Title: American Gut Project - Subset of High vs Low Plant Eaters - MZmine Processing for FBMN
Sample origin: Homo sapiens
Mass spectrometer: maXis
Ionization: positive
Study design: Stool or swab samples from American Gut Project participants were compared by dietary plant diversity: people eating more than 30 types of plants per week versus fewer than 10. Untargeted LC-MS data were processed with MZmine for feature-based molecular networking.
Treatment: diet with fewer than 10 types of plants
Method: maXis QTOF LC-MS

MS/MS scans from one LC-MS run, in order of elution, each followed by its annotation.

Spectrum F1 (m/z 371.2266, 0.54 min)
87.0441	3
89.0595	100 "C4H9O2+ (*CCOCCO)"
90.0629	4
133.0850	80 "C6H13O3+ (*CCOCCOCCO)"
134.0879	5
177.1113	31 "C8H17O4+ (*CCOCCOCCOCCO)"
221.1365	4
239.1436	4
283.1705	3
327.2002	3
371.2244	17 "precursor"
Assignment: Best structure, with high confidence: Octaethylene glycol, OCCOCCOCCOCCOCCOCCOCCOCCO (C16H34O9, [M+H]+). Likely class: Organooxygen compounds. (p = 0.92).
Structure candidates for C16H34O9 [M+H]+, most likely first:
- Octaethylene glycol, OCCOCCOCCOCCOCCOCCOCCOCCO 0.92
- none of these 0.08

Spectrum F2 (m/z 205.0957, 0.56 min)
115.0534	6 "C9H7+ loss of C2H6N2O2"
117.0564	5
118.0647	21 "C8H8N+ loss of C3H5NO2"
130.0650	3 "C9H8N+ loss of C2H5NO2"
132.0798	11 "C9H10N+ loss of C2H3NO2"
142.0630	5
143.0719	10 "C10H9N+•"
144.0803	18 "C10H10N+ loss of CH3NO2"
146.0598	39 "C9H8NO+ loss of C2H5NO"
159.0892	6
170.0586	3 "C11H8NO+ loss of H2O + NH3"
188.0693	100 "C11H10NO2+ loss of NH3"
189.0724	8
205.0939	16 "precursor"
Assignment: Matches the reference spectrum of Tryptophan. Formula C11H12N2O2, ion [M+H]+, structure NC(Cc1c[nH]c2ccccc12)C(=O)O. Alternative with the same formula: O=C(O)CNCc1c[nH]c2ccccc12. Class: Organoheterocyclic compounds > Indoles and derivatives.

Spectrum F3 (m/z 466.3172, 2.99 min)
76.0395	5
157.1009	5 "C12H13+"
158.0795	5
159.1171	4 "C12H15+"
185.1317	3 "C14H17+"
199.1477	4 "C15H19+"
209.1324	6 "C16H17+"
213.1629	5 "C16H21+"
225.1638	4 "C17H21+"
227.1438	7
319.2415	8 "C24H31+"
337.2526	27 "C24H33O+"
338.2543	6
412.2845	100 "C26H38NO3+ loss of 3 H2O"
413.2874	23
430.2950	37 "C26H40NO4+ loss of 2 H2O"
431.2991	8
448.3056	5 "C26H42NO5+ loss of H2O"
Assignment: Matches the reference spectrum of glycocholic acid. Formula C26H43NO6, ion [M+H]+, structure CC(CCC(=O)NCC(=O)O)C1CCC2C3C(O)CC4CC(O)CCC4(C)C3CC(O)C12C. Belongs to Lipids and lipid-like molecules / Steroids and steroid derivatives.

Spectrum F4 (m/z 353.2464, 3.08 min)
129.0708	12
143.0844	17 "C11H11+"
145.1010	20 "C11H13+"
155.0857	16 "C12H11+"
157.1016	26
169.0994	18
183.1164	27 "C14H15+"
185.1306	14
199.1468	12 "C15H19+"
209.1322	18 "C16H17+"
225.1607	13
227.1394	15
235.1468	14 "C18H19+"
245.1526	28 "C16H21O2+"
271.1680	36 "C18H23O2+ loss of C6H10"
285.1829	12 "C19H25O2+ loss of C5H8"
335.2356	32 "C24H31O+ loss of H2O"
353.2456	100 "precursor"
Assignment: Ion formula C24H33O2+; adduct and structure open. Likely class: Steroids and steroid derivatives. May be an in-source fragment. (p = 1.00)

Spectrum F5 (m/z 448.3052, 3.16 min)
119.0864	6
145.1007	14 "C11H13+"
147.1156	7 "C11H15+"
161.1318	6 "C12H17+"
199.1474	10 "C15H19+"
213.1623	6 "C16H21+"
245.1514	5
309.2573	61 "C23H33+"
310.2597	10
337.2517	20 "C24H33O+"
355.2622	66 "C24H35O2+ loss of C2H7NO3"
356.2679	13
373.2730	27 "C24H37O3+ loss of C2H5NO2"
374.2750	6
412.2856	10
430.2957	33
431.2995	6
448.3049	100 "precursor"
Assignment: Ion formula C26H42NO5+; adduct and structure open. Likely class: Steroids and steroid derivatives. (p = 1.00)

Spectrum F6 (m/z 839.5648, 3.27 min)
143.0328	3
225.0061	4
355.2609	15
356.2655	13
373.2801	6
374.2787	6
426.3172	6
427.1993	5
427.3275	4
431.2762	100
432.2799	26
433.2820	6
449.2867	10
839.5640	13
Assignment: Ion formula C48H80NaO10+; adduct and structure open. Likely class: Steroids and steroid derivatives. (p = 1.00)

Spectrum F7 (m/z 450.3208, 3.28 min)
76.0389	3
135.1163	3 "C10H15+"
145.1005	3
147.1160	4 "C11H15+"
149.1312	4
158.0824	4
161.1311	3 "C12H17+"
171.1373	3
175.1467	3 "C13H19+"
201.1638	6 "C15H21+"
215.1796	3
321.2570	4 "C24H33+"
339.2676	11 "C24H35O+"
340.2690	3
414.2998	100 "C26H40NO3+ loss of 2 H2O"
415.3031	25
416.3054	3
432.3103	9 "C26H42NO4+ loss of H2O"
Assignment: [M+H]+ of C26H43NO5. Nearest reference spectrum Glycoursodeoxycholic acid, CC(CCC(=O)NCC(=O)O)C1CCC2C3C(O)CC4CC(O)CCC4(C)C3CCC12C; the fit is partial, so an isomer is as likely. Ambiguous: glycodeoxycholic acid (CC(CCC(=O)NCC(=O)O)C1CCC2C3CCC4CC(O)CCC4(C)C3CC(O)C12C) fits too. (Steroids and steroid derivatives)

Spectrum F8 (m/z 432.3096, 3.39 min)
76.0384	11 "C2H6NO2+"
119.0848	8 "C9H11+"
121.1020	13
133.0945	10
135.1144	9
145.1000	10 "C11H13+"
149.1334	9
161.1309	13 "C12H17+"
203.1404	8
213.1617	11
215.1752	8
229.1614	8
243.1705	9
339.2683	19 "C24H35O+ loss of C2H7NO3"
413.3051	28
414.2980	100 "C26H40NO3+ loss of H2O"
415.2651	8
415.3064	27 "C26H41NO3+•"
Assignment: Ion formula C26H42NO4+; adduct and structure open. (p = 1.00)

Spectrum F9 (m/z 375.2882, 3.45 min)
85.0660	6
95.0870	6
109.1005	6 "C8H13+"
119.0862	7
121.1007	16 "C9H13+"
133.1008	9 "C10H13+"
145.1027	6
161.1319	8 "C12H17+"
175.1458	8
181.1192	6
195.1344	8
201.1605	6
203.1799	9
215.1789	6 "C16H23+"
275.1980	5
355.2630	22
357.2788	100 "C24H37O2+ loss of H2O"
358.2912	14
Assignment: Ion formula C24H39O3+; adduct and structure open. Likely class: Steroids and steroid derivatives. (p = 1.00)

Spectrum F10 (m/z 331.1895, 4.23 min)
153.0707	5
173.0594	10 "C11H9O2+"
187.0747	5 "C12H11O2+"
191.1066	7 "C12H15O2+"
197.0974	5
200.0821	8
215.1062	39 "C14H15O2+"
216.1128	8
225.1277	11
229.1213	5 "C15H17O2+"
243.1367	9 "C16H19O2+ loss of C4H8O2"
267.1744	23 "C19H23O+ loss of CH2O2 + H2O"
285.1847	100 "C19H25O2+ loss of CH2O2"
286.1866	18
289.1420	6 "C17H21O4+ loss of C3H6"
303.1921	15
313.1788	5 "C20H25O3+ loss of H2O"
331.1896	49 "precursor"
Assignment: Neutral formula C20H26O4 ([M+H]+); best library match carnosol, SMILES CC(C)c1cc2c(c(O)c1O)C13CCCC(C)(C)C1CC2OC3=O. Regioisomers cannot be ruled out by MS2. Belongs to Lipids and lipid-like molecules / Prenol lipids.

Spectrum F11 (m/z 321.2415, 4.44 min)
81.0698	3
109.0655	4
122.0723	11 "C8H10O+•"
123.0802	6 "C8H11O+"
135.0792	7 "C9H11O+"
151.1114	87 "C10H15O+"
152.1139	5
165.1267	3
179.1415	13 "C12H19O+"
265.1792	4 "C16H25O3+ loss of C4H8"
321.2406	100 "precursor"
Assignment: Ion formula C20H33O3+; adduct and structure open. (p = 0.99)

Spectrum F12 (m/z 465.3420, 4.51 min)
89.0601	4 "C4H9O2+"
133.0847	4
227.2002	100 "C14H27O2+"
228.2029	16
407.2416	7
Assignment: Ion formula C24H49O8+; adduct and structure open. This ion alone may not settle the call. (p = 0.91)

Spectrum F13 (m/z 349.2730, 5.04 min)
81.0697	2 "C6H9+"
93.0699	3 "C7H9+"
95.0828	2
107.0846	3 "C8H11+"
109.0651	4 "C7H9O+"
119.0871	2
123.0800	24 "C8H11O+"
133.0997	3 "C10H13+"
135.0778	6
137.0936	2
149.0991	2
151.1079	7
161.1357	2
179.1420	22 "C12H19O+"
180.1473	3
248.2082	2
293.2104	12 "C18H29O3+ loss of C4H8"
349.2729	100 "precursor"
Assignment: Ion formula C22H37O3+; adduct and structure open. (p = 0.99)

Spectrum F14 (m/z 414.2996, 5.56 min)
76.0390	96 "C2H6NO2+"
79.0536	14 "C6H7+"
81.0684	45
85.0661	26
86.0993	13
95.0842	19 "C7H11+"
105.0698	15 "C8H9+"
107.0854	19 "C8H11+"
109.0996	15
133.1014	19 "C10H13+"
135.1170	14 "C10H15+"
159.1141	14
161.1322	31 "C12H17+"
213.1643	14
285.2222	13
321.2589	32
339.2684	100 "C24H35O+ loss of C2H5NO2"
414.2975	70 "precursor"
Assignment: Ion formula C26H40NO3+; adduct and structure open. Likely class: Steroids and steroid derivatives. (p = 1.00).
Structure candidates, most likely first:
- CC(CCC(=O)NCC(=O)O)C1CCC2C3CC=C4CC(O)CCC4(C)C3CCC12C as [M+H-H2O]+ 0.17
- Glycohyodeoxycholic acid, CC(CCC(=O)NCC(=O)O)C1CCC2C3CC(O)C4CC(O)CCC4(C)C3CCC12C as [M+H-2H2O]+ 0.09
- Glycoursodeoxycholic acid, CC(CCC(=O)NCC(=O)O)C1CCC2C3C(O)CC4CC(O)CCC4(C)C3CCC12C as [M+H-2H2O]+ 0.06
- glycodeoxycholic acid, CC(CCC(=O)NCC(=O)O)C1CCC2C3CCC4CC(O)CCC4(C)C3CC(O)C12C as [M+H-2H2O]+ 0.04
- none of these 0.64

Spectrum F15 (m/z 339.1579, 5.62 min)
81.0695	4 "C6H9+"
131.0482	5 "C9H7O+"
147.0428	18 "C9H7O2+"
159.0430	8 "C10H7O2+"
203.0329	100 "C11H7O4+ (*Oc1c2ccoc2cc2oc(=O)ccc12)"
204.0370	11
Assignment: Putatively Bergamottin (C21H22O4, [M+H]+): CC(C)=CCCC(C)=CCOc1c2ccoc2cc2oc(=O)ccc12. Class: Lipids and lipid-like molecules / Prenol lipids.

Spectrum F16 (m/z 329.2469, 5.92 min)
81.0701	8 "C6H9+"
93.0707	13
95.0855	10 "C7H11+"
105.0699	8 "C8H9+"
109.1007	9 "C8H13+"
117.0696	9 "C9H9+"
119.0853	18 "C9H11+"
129.0701	9 "C10H9+"
131.0855	12 "C10H11+"
133.0994	12
145.1024	11
159.1160	13 "C12H15+"
173.1314	10 "C13H17+"
175.1484	9 "C13H19+"
187.1474	10 "C14H19+"
215.1796	9
311.2361	15 "C22H31O+ loss of H2O"
329.2469	100 "precursor"
Assignment: Ion formula C22H33O2+; adduct and structure open. (p = 1.00)

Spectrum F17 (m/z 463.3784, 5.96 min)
83.0862	15
95.0849	6 "C7H11+"
137.0966	6
149.0951	14 "C10H13O+"
163.1111	10 "C11H15O+"
165.0906	80 "C10H13O2+"
166.0926	8
177.0904	8 "C11H13O2+"
189.0879	7
191.1057	13 "C12H15O2+"
203.1080	6
205.1215	14 "C13H17O2+"
283.2600	7
311.2933	27 "C20H39O2+"
312.2985	5
345.2812	6
427.3547	100 "C29H47O2+ loss of 2 H2O"
428.3602	26
Assignment: C29H51O4+; most likely C29H50O4 as [M+H]+. No structure assigned. Likely class: Prenol lipids. (p = 0.97).
Structure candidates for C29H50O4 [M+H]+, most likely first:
- Cc1c(C)c2c(c(C)c1O)CCC(C)(CCCC(C)CCCC(C)(O)CCCC(C)(C)O)O2 0.11
- Cc1c(C)c2c(c(C)c1O)CC(OO)C(C)(CCCC(C)CCCC(C)CCCC(C)C)O2 0.03
- none of these 0.86

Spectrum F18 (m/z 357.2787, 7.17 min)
79.0548	12 "C6H7+"
93.0707	15
107.0855	21 "C8H11+"
109.1022	24
117.0690	13 "C9H9+"
119.0844	14 "C9H11+"
131.0842	39 "C10H11+"
133.1010	23 "C10H13+"
145.0996	29 "C11H13+"
149.1305	20
157.1012	15 "C12H13+"
161.1303	17
171.1178	15
173.1314	18 "C13H17+"
269.2282	15
293.2274	18
311.2362	19 "C22H31O+ loss of C2H6O"
357.2790	100 "precursor"
Assignment: Ion formula C24H37O2+; adduct and structure open. (p = 0.98)

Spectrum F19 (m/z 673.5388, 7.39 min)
133.0992	6
135.0800	6 "C9H11O+"
145.0973	7
149.1326	9 "C11H17+"
199.1448	10
215.1768	6
227.1411	8
227.1813	6
245.1501	7
265.2528	5
283.2604	9
309.2554	27 "C23H33+"
337.2520	20 "C24H33O+"
355.2619	100 "C24H35O2+"
356.2679	28
373.2721	35 "C24H37O3+"
637.5215	7
671.5053	7
Assignment: C42H73O6+; most likely C42H72O6 as [M+H]+. No structure assigned. Likely class: Steroids and steroid derivatives. (p = 0.92).
Structure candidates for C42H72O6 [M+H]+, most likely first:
- CCCCCCC(O)CCCCCCCCCCC(=O)OC1CCC2(C)C(CCC3C2CC(=O)C2(C)C(C(C)CCC(=O)O)CCC32)C1 (in silico) 0.09
- CCCCCCCCC=CCCCCCCCC(=O)OC1CCC2(C)C(C1)CC(O)C1C2CC(O)C2(C)C(C(C)CCC(=O)O)CCC12 0.07
- none of these 0.84

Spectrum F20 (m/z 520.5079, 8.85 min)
110.0206	4
252.2688	15
256.2606	5
264.2684	100 "C18H34N+"
265.2702	21
282.2793	20 "C18H36NO+"
502.4996	9
520.5098	28 "precursor"
Assignment: Ion formula C34H66NO2+; adduct and structure open. Likely class: Sphingolipids. (p = 1.00)
